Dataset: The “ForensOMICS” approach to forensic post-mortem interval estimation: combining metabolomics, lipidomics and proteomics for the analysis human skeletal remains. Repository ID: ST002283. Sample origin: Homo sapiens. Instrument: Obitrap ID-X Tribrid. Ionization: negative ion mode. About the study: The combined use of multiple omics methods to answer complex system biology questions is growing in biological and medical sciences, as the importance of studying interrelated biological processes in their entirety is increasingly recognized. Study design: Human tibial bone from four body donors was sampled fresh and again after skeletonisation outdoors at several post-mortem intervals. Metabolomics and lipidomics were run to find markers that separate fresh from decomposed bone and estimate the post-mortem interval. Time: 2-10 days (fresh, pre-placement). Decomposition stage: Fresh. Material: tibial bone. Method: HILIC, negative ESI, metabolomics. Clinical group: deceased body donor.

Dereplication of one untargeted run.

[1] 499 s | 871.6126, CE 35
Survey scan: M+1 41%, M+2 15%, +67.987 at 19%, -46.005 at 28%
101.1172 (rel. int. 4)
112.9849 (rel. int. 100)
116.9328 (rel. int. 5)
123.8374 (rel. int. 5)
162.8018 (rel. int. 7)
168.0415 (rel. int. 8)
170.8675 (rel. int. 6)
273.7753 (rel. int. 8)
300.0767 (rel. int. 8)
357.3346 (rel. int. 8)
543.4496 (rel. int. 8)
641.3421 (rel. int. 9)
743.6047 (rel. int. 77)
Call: Ion formula C45H89N2NaO10P-; adduct and structure open. This ion alone may not settle the call. (p = 0.97).
Peak formulas, by exact mass: 357.3346 C22H45O3-; 112.9849 C2H2NaO4-

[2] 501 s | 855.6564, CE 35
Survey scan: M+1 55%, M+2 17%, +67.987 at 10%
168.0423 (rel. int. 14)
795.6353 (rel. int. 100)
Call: [M+HCOO]- of SM 42:3;O2, C47H91N2O6P. (p = 0.98).
Peak formulas, by exact mass: 795.6353 C46H88N2O6P- (C2H4O2 lost); 168.0423 C4H11NO4P-

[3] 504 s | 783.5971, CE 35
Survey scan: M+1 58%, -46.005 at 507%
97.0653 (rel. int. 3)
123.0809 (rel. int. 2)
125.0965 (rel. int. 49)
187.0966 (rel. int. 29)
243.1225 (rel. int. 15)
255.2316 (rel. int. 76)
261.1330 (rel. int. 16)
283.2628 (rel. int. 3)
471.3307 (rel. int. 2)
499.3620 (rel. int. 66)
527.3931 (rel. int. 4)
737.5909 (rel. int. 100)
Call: Ion formula C45H83O10-; adduct and structure open. Likely class: Glycerolipids. (p = 0.98).
Peak formulas, by exact mass: 737.5909 C44H81O8- (CH2O2 lost); 499.3620 C28H51O7-; 261.1330 C12H21O6-; 255.2316 C16H31O2-; 243.1225 C12H19O5-; 187.0966 C9H15O4-; 125.0965 C8H13O-

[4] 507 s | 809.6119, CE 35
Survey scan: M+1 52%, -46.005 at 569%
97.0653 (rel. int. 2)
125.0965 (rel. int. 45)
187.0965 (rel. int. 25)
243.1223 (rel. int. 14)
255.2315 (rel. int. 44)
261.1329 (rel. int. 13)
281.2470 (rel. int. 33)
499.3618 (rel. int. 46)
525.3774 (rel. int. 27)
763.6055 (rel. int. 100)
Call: Ion formula C47H85O10-; adduct and structure open. Likely class: Glycerolipids. (p = 1.00).
Peak formulas, by exact mass: 763.6055 C46H83O8- (CH2O2 lost); 525.3774 C30H53O7-; 499.3618 C28H51O7-; 281.2470 C18H33O2-; 261.1329 C12H21O6-; 255.2315 C16H31O2-; 243.1223 C12H19O5-; 187.0965 C9H15O4-; 125.0965 C8H13O-

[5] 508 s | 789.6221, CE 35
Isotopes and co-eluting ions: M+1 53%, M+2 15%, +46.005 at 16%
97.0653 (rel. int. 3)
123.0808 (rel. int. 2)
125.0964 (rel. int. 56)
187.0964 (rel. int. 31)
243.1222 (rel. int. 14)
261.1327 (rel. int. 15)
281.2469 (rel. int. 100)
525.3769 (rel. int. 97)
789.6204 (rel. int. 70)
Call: Best ion formula, uncertain: C48H85O8-.
Peak formulas, by exact mass: 789.6204 precursor; 525.3769 C30H53O7-; 281.2469 C18H33O2-; 261.1327 C12H21O6-; 243.1222 C12H19O5-; 187.0964 C9H15O4-; 125.0964 C8H13O-

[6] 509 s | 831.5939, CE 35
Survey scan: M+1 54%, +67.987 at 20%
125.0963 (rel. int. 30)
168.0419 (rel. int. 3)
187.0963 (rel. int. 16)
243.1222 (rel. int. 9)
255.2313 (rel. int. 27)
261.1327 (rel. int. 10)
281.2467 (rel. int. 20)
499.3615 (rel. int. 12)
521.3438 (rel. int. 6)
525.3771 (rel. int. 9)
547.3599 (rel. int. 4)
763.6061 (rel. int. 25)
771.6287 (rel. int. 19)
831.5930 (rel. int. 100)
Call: Ion formula C47H84NaO10-; adduct and structure open. This ion alone may not settle the call. (p = 0.98).
Peak formulas, by exact mass: 831.5930 precursor; 255.2313 C16H31O2-; 187.0963 C9H15O4-; 125.0963 C8H13O-

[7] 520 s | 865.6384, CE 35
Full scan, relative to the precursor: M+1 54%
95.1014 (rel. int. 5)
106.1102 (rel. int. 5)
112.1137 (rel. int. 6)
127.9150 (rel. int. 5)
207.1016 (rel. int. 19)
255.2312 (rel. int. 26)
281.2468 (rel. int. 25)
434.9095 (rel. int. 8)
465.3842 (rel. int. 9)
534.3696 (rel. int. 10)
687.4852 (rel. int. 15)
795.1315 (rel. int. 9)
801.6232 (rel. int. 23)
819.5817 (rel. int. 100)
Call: Ion formula C47H91N2NaO8P-; adduct and structure open. This ion alone may not settle the call. (p = 0.96).
Peak formulas, by exact mass: 819.5817 C46H85NaO8P- (CH6N2 lost); 801.6232 C46H87N2NaO5P- (CH2O2 + H2O lost); 255.2312 C16H31O2-; 112.1137 C7H14N-

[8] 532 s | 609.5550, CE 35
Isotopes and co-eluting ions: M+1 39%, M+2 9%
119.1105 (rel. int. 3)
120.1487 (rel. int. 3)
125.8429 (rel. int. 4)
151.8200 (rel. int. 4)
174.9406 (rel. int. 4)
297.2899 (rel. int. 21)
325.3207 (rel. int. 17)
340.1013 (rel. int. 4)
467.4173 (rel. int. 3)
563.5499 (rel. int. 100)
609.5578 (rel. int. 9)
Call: Ion formula C37H73N2O4-; adduct and structure open. Likely class: Fatty Acyls. (p = 1.00).
Peak formulas, by exact mass: 609.5578 precursor; 563.5499 C36H71N2O2- (CH2O2 lost); 325.3207 C20H41N2O-; 297.2899 C18H37N2O-

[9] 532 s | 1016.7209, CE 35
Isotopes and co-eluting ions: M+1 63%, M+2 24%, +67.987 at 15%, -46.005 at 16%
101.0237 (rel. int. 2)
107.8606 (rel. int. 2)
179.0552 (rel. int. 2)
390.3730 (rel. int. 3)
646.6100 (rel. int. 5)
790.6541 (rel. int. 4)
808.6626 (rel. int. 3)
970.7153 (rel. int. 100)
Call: Ion formula C55H102NO15-; adduct and structure open. Likely class: Sphingolipids. (p = 0.99).
Peak formulas, by exact mass: 970.7153 C54H100NO13- (CH2O2 lost); 646.6100 C42H80NO3-

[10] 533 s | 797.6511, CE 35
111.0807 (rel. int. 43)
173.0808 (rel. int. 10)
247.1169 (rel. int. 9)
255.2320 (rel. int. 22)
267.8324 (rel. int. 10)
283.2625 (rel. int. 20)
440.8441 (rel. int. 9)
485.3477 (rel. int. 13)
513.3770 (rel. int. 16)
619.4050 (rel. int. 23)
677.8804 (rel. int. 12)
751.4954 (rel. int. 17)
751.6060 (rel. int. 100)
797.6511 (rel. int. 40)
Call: Ion formula C46H90N2O6P-; adduct and structure open. This ion alone may not settle the call. (p = 0.98).
Peak formulas, by exact mass: 797.6511 precursor; 751.6060 C44H84N2O5P- (C2H6O lost); 513.3770 C28H54N2O4P-; 485.3477 C26H50N2O4P-; 283.2625 C18H35O2-; 255.2320 C16H31O2-; 111.0807 C7H11O-

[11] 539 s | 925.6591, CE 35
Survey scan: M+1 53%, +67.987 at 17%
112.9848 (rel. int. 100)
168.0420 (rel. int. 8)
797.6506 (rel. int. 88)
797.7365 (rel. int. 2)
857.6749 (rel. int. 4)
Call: Ion formula C49H95N2NaO10P-; adduct and structure open. This ion alone may not settle the call. (p = 0.92).
Peak formulas, by exact mass: 112.9848 C2H2NaO4-

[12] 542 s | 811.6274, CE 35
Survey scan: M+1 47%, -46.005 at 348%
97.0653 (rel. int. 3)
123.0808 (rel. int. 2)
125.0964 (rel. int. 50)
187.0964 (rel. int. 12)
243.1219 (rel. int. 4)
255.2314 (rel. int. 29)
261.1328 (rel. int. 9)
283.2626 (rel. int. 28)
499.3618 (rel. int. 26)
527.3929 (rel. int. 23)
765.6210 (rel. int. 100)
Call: Ion formula C47H87O10-; adduct and structure open. Likely class: Glycerolipids. (p = 0.99).
Peak formulas, by exact mass: 765.6210 C46H85O8- (CH2O2 lost); 527.3929 C30H55O7-; 499.3618 C28H51O7-; 283.2626 C18H35O2-; 261.1328 C12H21O6-; 255.2314 C16H31O2-; 243.1219 C12H19O5-; 187.0964 C9H15O4-; 125.0964 C8H13O-

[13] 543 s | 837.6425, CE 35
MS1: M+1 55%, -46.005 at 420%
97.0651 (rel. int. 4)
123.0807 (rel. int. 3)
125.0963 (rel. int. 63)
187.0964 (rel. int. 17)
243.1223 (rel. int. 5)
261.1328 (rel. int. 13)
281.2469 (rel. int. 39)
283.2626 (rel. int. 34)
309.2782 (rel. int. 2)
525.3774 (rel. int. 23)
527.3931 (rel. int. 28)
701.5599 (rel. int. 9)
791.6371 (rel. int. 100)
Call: Ion formula C49H89O10-; adduct and structure open. Likely class: Glycerolipids. (p = 0.97).
Peak formulas, by exact mass: 791.6371 C48H87O8- (CH2O2 lost); 701.5599 C40H77O9- (C9H12O lost); 527.3931 C30H55O7-; 525.3774 C30H53O7-; 283.2626 C18H35O2-; 281.2469 C18H33O2-; 261.1328 C12H21O6-; 243.1223 C12H19O5-; 187.0964 C9H15O4-; 125.0963 C8H13O-; 97.0651 C6H9O-

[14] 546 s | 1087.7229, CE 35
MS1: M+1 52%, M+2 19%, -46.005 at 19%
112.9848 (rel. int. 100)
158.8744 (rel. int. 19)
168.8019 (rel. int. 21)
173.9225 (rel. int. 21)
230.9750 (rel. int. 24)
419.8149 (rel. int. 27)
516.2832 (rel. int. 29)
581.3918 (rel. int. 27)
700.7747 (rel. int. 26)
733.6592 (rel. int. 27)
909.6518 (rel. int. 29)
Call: Ion formula C60H102F3O13-; adduct and structure open. This ion alone may not settle the call. (p = 0.90).
Peak formulas, by exact mass: 112.9848 C2F3O2-

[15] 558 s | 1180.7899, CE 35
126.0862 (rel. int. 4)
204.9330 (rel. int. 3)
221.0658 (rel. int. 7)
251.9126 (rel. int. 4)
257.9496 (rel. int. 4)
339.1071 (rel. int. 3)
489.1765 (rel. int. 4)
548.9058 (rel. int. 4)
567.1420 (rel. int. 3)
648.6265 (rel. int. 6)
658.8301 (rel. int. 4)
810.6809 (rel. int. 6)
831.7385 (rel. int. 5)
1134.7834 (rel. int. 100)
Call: Ion formula C61H114NO20-; adduct and structure open. Likely class: Sphingolipids. (p = 0.99).
Peak formulas, by exact mass: 1134.7834 C60H112NO18- (CH2O2 lost); 831.7385 C53H99O6-; 810.6809 C48H92NO8-; 221.0658 C8H13O7-

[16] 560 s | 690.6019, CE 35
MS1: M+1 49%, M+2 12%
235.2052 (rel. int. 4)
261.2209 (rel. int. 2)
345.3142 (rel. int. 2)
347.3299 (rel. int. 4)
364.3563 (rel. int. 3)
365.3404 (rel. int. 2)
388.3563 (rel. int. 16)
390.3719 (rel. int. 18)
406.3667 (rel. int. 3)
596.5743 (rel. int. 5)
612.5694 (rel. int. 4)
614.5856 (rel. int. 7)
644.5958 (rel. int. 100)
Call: Ion formula C43H80NO5-; adduct and structure open. (p = 1.00).
Peak formulas, by exact mass: 644.5958 C42H78NO3- (CH2O2 lost); 614.5856 C41H76NO2- (C2H4O3 lost); 596.5743 C41H74NO- (C2H6O4 lost); 390.3719 C26H48NO-; 388.3563 C26H46NO-; 347.3299 C24H43O-

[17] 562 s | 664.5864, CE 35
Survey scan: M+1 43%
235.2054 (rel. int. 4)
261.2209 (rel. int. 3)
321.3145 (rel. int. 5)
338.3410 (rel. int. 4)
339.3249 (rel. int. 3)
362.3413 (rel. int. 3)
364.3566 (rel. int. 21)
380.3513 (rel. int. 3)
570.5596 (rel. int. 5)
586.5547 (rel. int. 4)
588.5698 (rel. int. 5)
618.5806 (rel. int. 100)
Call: Ion formula C41H78NO5-; adduct and structure open. Likely class: Fatty Acyls. (p = 1.00).
Peak formulas, by exact mass: 618.5806 C40H76NO3- (CH2O2 lost); 588.5698 C39H74NO2- (C2H4O3 lost); 570.5596 C39H72NO- (C2H6O4 lost); 364.3566 C24H46NO-; 321.3145 C22H41O-; 235.2054 C16H27O-

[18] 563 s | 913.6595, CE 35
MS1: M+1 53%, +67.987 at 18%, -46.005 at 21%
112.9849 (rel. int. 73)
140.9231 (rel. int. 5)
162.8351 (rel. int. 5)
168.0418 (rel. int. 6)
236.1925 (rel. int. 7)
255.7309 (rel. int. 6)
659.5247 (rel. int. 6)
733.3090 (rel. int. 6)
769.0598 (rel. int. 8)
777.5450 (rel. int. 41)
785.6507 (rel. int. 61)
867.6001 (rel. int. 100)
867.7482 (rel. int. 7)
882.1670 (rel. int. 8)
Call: Ion formula C48H95N2NaO10P-; adduct and structure open. This ion alone may not settle the call. (p = 0.96).
Peak formulas, by exact mass: 867.6001 C47H89NaO10P- (CH6N2 lost); 112.9849 C2H2NaO4-

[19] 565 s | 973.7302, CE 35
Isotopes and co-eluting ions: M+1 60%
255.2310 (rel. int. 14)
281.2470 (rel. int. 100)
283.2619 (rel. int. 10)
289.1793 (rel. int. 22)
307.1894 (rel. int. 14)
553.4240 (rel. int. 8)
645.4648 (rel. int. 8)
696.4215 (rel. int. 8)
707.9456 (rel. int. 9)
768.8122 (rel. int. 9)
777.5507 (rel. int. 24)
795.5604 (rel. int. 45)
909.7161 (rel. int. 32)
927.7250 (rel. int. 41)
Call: Ion formula C58H101O11-; adduct and structure open. (p = 0.96).
Peak formulas, by exact mass: 927.7250 C57H99O9- (CH2O2 lost); 909.7161 C57H97O8- (CH2O2 + H2O lost); 795.5604 C45H79O11- (C13H22 lost); 777.5507 C45H77O10- (C13H24O lost); 645.4648 C39H65O7-; 307.1894 C18H27O4-; 289.1793 C18H25O3-; 283.2619 C18H35O2-; 281.2470 C18H33O2-; 255.2310 C16H31O2-

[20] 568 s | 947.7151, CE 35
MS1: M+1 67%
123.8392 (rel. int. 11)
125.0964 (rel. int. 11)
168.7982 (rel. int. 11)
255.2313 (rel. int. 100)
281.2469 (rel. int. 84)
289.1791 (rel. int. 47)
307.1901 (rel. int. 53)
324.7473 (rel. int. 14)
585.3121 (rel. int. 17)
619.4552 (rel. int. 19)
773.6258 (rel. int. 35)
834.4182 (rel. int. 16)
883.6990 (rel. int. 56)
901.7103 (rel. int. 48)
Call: Ion formula C56H99O11-; adduct and structure open. (p = 0.91).
Peak formulas, by exact mass: 901.7103 C55H97O9- (CH2O2 lost); 883.6990 C55H95O8- (CH2O2 + H2O lost); 773.6258 C48H85O7- (C8H14O4 lost); 619.4552 C37H63O7-; 307.1901 C18H27O4-; 289.1791 C18H25O3-; 281.2469 C18H33O2-; 255.2313 C16H31O2-; 125.0964 C8H13O-

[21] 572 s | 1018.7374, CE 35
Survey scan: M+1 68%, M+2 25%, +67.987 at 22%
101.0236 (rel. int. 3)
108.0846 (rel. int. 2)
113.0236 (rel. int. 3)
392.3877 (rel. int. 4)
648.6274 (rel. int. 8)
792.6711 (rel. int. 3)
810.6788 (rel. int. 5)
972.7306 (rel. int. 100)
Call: Ion formula C55H104NO15-; adduct and structure open. Likely class: Sphingolipids. (p = 0.99).
Peak formulas, by exact mass: 972.7306 C54H102NO13- (CH2O2 lost); 810.6788 C48H92NO8-; 648.6274 C42H82NO3-; 392.3877 C26H50NO-

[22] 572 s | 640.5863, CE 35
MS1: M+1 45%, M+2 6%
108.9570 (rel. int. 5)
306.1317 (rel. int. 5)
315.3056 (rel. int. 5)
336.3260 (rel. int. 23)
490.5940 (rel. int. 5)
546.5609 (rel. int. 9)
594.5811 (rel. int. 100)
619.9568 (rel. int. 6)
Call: Ion formula C39H78NO5-; adduct and structure open. Likely class: Sphingolipids. (p = 1.00).
Peak formulas, by exact mass: 594.5811 C38H76NO3- (CH2O2 lost); 546.5609 C37H72NO- (C2H6O4 lost); 336.3260 C22H42NO-; 315.3056 C23H39-

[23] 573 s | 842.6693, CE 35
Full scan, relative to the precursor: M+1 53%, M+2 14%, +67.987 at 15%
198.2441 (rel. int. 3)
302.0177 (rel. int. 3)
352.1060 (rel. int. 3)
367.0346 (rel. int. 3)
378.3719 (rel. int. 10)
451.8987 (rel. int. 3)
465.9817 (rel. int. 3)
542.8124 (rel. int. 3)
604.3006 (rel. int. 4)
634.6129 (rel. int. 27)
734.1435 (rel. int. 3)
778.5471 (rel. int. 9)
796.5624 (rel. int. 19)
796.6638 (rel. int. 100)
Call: Ion formula C48H92NO10-; adduct and structure open. (p = 0.99).
Peak formulas, by exact mass: 796.6638 C47H90NO8- (CH2O2 lost); 634.6129 C41H80NO3-; 378.3719 C25H48NO-

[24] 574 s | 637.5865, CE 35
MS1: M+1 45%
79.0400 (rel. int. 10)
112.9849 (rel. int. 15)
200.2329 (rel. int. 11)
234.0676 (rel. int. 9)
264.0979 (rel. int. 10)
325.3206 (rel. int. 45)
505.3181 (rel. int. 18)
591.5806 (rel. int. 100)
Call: Ion formula C39H77N2O4-; adduct and structure open. (p = 1.00).
Peak formulas, by exact mass: 591.5806 C38H75N2O2- (CH2O2 lost); 325.3206 C20H41N2O-; 79.0400 C2H7O3-

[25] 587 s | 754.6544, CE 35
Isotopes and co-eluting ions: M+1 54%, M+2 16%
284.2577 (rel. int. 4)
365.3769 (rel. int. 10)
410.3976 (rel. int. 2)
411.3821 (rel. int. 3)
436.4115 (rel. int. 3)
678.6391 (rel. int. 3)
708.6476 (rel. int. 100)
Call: [M+HCOO]- of C44H87NO5. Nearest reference: Cer 44:1;O4; the fit is partial. Class: ceramide.
Peak formulas, by exact mass: 708.6476 C44H86NO5- (CH2O2 lost); 436.4115 C28H54NO2-; 410.3976 C26H52NO2-; 284.2577 C17H34NO2-

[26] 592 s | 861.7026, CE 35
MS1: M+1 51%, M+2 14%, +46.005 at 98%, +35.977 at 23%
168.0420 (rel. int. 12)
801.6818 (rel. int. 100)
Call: [M+HCOO]- of SM 42:0;O2, C47H97N2O6P. (p = 0.99).
Peak formulas, by exact mass: 801.6818 C46H94N2O6P- (C2H4O2 lost); 168.0420 C4H11NO4P-

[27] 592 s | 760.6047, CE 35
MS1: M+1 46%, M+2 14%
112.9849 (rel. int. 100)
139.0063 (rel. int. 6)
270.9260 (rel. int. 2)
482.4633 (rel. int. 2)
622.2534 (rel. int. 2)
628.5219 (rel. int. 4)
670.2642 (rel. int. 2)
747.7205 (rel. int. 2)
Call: Ion formula C44H83NNaO7-; adduct and structure open. This ion alone may not settle the call. (p = 0.98).
Peak formulas, by exact mass: 628.5219 C38H71NNaO4- (C6H12O3 lost); 112.9849 C2H2NaO4-

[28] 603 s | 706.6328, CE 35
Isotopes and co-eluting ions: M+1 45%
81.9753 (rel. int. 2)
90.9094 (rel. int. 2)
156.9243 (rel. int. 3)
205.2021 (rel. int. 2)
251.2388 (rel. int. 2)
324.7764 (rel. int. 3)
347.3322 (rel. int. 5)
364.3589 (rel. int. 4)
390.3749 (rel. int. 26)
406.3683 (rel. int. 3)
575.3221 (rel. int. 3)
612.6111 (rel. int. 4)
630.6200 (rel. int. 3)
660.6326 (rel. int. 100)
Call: Ion formula C44H84NO5-; adduct and structure open. Likely class: Sphingolipids. (p = 0.98).
Peak formulas, by exact mass: 660.6326 C43H82NO3- (CH2O2 lost); 390.3749 C26H48NO-; 364.3589 C24H46NO-; 347.3322 C24H43O-

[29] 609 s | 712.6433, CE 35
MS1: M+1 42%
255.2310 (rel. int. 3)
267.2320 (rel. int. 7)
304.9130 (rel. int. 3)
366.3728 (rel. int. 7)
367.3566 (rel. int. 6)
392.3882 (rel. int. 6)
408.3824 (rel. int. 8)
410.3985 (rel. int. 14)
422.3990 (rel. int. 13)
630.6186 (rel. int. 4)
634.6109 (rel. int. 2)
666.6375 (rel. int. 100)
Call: Ion formula C43H86NO6-; adduct and structure open. Likely class: Sphingolipids. (p = 1.00).
Peak formulas, by exact mass: 666.6375 C42H84NO4- (CH2O2 lost); 422.3990 C27H52NO2-; 410.3985 C26H52NO2-; 408.3824 C26H50NO2-; 392.3882 C26H50NO-; 367.3566 C24H47O2-; 366.3728 C24H48NO-; 267.2320 C17H31O2-

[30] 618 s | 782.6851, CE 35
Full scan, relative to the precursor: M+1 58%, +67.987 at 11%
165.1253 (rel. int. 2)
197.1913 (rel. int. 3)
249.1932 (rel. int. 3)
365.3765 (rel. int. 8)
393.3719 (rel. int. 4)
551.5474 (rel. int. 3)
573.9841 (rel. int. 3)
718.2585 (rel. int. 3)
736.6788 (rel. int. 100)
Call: Ion formula C47H92NO7-; adduct and structure open. (p = 0.94).
Peak formulas, by exact mass: 736.6788 C46H90NO5- (CH2O2 lost); 365.3765 C25H49O-
